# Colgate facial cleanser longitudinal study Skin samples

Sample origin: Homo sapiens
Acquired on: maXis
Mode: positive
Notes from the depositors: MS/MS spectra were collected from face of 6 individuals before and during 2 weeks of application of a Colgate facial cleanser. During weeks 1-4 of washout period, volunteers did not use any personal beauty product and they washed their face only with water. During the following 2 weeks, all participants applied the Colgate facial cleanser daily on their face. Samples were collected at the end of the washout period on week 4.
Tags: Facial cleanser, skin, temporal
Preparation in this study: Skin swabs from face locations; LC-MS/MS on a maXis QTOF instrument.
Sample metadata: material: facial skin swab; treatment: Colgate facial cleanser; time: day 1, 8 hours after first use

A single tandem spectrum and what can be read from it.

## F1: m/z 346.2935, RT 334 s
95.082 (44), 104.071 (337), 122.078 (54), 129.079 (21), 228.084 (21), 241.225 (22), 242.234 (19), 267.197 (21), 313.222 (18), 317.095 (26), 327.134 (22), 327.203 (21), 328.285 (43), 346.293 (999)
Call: The ion is C19H40NO4+. (p = 0.94).
Peaks:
104.071 = C4H10NO2+
328.285 = C19H38NO3+ (H2O lost)
346.293 = C19H40NO4+ (precursor)
